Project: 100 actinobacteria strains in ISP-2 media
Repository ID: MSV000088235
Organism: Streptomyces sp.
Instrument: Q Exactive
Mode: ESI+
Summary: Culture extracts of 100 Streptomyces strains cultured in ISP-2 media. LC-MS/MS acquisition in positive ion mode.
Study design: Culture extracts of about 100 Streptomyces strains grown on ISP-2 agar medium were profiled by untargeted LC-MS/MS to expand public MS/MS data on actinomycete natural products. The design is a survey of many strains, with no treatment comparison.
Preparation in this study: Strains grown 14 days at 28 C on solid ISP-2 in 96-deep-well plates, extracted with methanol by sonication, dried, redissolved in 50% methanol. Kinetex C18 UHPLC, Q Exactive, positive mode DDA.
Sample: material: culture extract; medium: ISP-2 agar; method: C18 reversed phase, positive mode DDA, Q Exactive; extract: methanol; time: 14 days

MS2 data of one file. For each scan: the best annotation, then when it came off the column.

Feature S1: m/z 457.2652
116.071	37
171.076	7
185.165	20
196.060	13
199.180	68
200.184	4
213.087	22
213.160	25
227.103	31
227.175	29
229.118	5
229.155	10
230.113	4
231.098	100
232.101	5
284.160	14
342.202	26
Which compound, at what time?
Ion C21H37N4O7+, likely [M+H]+ of C21H36N4O7; structure open. Retention 2.04 min.

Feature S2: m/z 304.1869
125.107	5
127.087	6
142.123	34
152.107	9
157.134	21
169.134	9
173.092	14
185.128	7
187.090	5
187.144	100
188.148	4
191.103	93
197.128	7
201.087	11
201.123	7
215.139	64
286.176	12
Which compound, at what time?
Ion C13H26N3O5+, likely [M+H]+ of C13H25N3O5; structure open. Class: Polypeptides. Retention 0.61 min.

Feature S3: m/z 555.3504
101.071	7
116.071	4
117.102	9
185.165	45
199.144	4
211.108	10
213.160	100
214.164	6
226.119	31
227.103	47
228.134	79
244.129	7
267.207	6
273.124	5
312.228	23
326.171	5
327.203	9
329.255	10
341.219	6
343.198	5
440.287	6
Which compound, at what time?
Ion C26H47N6O7+, likely [M+H]+ of C26H46N6O7; structure open. Retention 2.25 min.

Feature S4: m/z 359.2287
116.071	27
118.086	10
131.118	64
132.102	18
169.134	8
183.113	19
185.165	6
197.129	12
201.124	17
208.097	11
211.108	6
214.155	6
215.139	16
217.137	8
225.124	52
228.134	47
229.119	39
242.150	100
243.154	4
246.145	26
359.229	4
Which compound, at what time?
Ion C16H31N4O5+, likely [M+H]+ of C16H30N4O5; structure open. Retention 1.94 min.

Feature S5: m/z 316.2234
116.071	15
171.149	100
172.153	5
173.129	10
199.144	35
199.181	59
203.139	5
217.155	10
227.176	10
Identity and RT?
Ion C15H30N3O4+, likely [M+H]+ of C15H29N3O4; structure open. Retention 1.70 min.

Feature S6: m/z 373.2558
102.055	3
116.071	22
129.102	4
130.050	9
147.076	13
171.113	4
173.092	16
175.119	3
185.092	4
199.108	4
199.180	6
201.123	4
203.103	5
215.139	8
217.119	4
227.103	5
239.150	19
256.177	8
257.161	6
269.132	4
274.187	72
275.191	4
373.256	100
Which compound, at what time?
Level 4: C16H32N6O4 | [M+H]+. Retention 0.62 min.

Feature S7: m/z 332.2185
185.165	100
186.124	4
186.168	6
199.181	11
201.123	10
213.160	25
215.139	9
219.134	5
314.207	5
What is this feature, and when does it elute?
Ion C15H30N3O5+, likely [M+H]+ of C15H29N3O5; structure open. Retention 0.91 min.

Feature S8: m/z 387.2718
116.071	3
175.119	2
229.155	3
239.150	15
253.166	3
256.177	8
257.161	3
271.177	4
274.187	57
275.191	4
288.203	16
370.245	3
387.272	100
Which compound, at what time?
C17H35N6O4+ fits the precursor and fragments; [M+H]+ of C17H34N6O4. Structure not assigned. Retention 1.50 min.

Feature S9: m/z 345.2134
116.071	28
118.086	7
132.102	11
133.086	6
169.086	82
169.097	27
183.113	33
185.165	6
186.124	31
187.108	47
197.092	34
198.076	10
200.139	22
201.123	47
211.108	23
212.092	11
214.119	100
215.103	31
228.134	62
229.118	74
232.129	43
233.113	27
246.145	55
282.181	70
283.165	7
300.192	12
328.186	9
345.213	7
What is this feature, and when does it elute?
Ion C15H29N4O5+, likely [M+H]+ of C15H28N4O5; structure open. Retention 1.93 min.
Structure candidates for C15H28N4O5 [M+H]+, most likely first: Val-Asn-Leu, CC(C)CC(NC(=O)C(CC(N)=O)NC(=O)C(N)C(C)C)C(=O)O (0.07); Val-Asn-Ile, CCC(C)C(NC(=O)C(CC(N)=O)NC(=O)C(N)C(C)C)C(=O)O (0.07); Ile-Asn-Val, CCC(C)C(N)C(=O)NC(CC(N)=O)C(=O)NC(C(=O)O)C(C)C (0.03); something else (0.83)

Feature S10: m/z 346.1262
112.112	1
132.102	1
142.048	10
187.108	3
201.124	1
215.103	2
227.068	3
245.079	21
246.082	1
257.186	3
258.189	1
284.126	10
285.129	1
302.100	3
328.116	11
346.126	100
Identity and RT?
Ion C16H21NNaO6+, likely [M+Na]+ of C16H21NO6; structure open. Retention 2.23 min.

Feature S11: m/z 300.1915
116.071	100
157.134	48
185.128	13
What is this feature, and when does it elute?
Ion C14H26N3O4+, likely [M+H]+ of C14H25N3O4; structure open. Retention 1.60 min.

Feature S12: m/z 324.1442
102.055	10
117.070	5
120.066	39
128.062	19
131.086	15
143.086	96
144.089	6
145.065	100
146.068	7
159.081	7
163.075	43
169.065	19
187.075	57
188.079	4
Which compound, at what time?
Ion C16H22NO6+, likely [M+H]+ of C16H21NO6; structure open. Retention 2.23 min.

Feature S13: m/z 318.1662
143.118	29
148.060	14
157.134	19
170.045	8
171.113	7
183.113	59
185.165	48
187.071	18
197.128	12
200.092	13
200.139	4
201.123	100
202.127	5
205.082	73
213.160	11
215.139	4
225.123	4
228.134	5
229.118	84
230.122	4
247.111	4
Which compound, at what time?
Ion C13H24N3O6+, likely [M+H]+ of C13H23N3O6; structure open. Retention 0.60 min.
Structure candidates for C13H23N3O6 [M+H]+, most likely first: Leu-Asp-Ala, CC(C)CC(N)C(=O)NC(CC(=O)O)C(=O)NC(C)C(=O)O (0.19); Ile-Asp-Ala, CCC(C)C(N)C(=O)NC(CC(=O)O)C(=O)NC(C)C(=O)O (0.08); something else (0.73)

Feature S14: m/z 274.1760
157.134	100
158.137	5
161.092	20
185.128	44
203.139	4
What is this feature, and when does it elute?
Ion C12H24N3O4+, likely [M+H]+ of C12H23N3O4; structure open. Retention 0.60 min.
Structure candidates for C12H23N3O4 [M+H]+, most likely first: Leu-Ala-Ala, CC(C)CC(N)C(=O)NC(C)C(=O)NC(C)C(=O)O (0.06); Ile-Ala-Ala, CCC(C)C(N)C(=O)NC(C)C(=O)NC(C)C(=O)O (0.05); something else (0.89)

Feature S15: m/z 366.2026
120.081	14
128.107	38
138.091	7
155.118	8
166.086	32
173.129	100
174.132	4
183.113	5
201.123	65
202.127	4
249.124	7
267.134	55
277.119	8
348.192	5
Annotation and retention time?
Ion C18H28N3O5+, likely [M+H]+ of C18H27N3O5; structure open. Retention 2.35 min.
Structure candidates for C18H27N3O5 [M+H]+, most likely first: Val-Thr-Phe, CC(C)C(N)C(=O)NC(C(=O)NC(Cc1ccccc1)C(=O)O)C(C)O (0.44); something else (0.56)

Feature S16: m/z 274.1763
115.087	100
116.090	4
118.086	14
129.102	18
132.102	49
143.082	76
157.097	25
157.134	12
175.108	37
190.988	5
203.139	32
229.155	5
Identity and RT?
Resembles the [M+H]+ spectrum of Ala-Ala-Ala (CC(N)C(=O)NC(C)C(=O)NC(C)C(=O)O, m/z 232.1292); the precursor differs by +C3H6. So [M+H]+ of C12H23N3O4. The link is tentative. Retention 1.04 min.

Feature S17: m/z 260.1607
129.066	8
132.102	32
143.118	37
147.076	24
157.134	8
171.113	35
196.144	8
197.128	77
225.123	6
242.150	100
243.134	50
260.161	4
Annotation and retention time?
Ion C11H22N3O4+, likely [M+H]+ of C11H21N3O4; structure open. Retention 0.60 min.
Structure candidates for C11H21N3O4 [M+H]+, most likely first: Gln-Ile, CCC(C)C(NC(=O)C(N)CCC(N)=O)C(=O)O (0.05); Gln-Leu, CC(C)CC(NC(=O)C(N)CCC(N)=O)C(=O)O (0.05); something else (0.90)

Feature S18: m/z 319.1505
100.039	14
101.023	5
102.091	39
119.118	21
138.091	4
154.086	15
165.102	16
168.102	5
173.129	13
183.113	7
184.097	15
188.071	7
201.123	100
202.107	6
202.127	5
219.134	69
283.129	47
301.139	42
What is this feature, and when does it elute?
Ion C13H23N2O7+, likely [M+H]+ of C13H22N2O7; structure open. Retention 1.70 min.
Structure candidates for C13H22N2O7 [M+H]+, most likely first: O=C(O)CCC(=O)NCCCCCN(O)C(=O)CCC(=O)O (in silico) (0.16); something else (0.84)

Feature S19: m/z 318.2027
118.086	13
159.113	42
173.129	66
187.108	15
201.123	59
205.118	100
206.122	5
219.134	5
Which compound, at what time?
Ion C14H28N3O5+, likely [M+H]+ of C14H27N3O5; structure open. Retention 1.97 min.
Structure candidates for C14H27N3O5 [M+H]+, most likely first: Leu-Ser-Val, CC(C)CC(N)C(=O)NC(CO)C(=O)NC(C(=O)O)C(C)C (0.11); Ile-Ser-Val, CCC(C)C(N)C(=O)NC(CO)C(=O)NC(C(=O)O)C(C)C (0.09); something else (0.80)
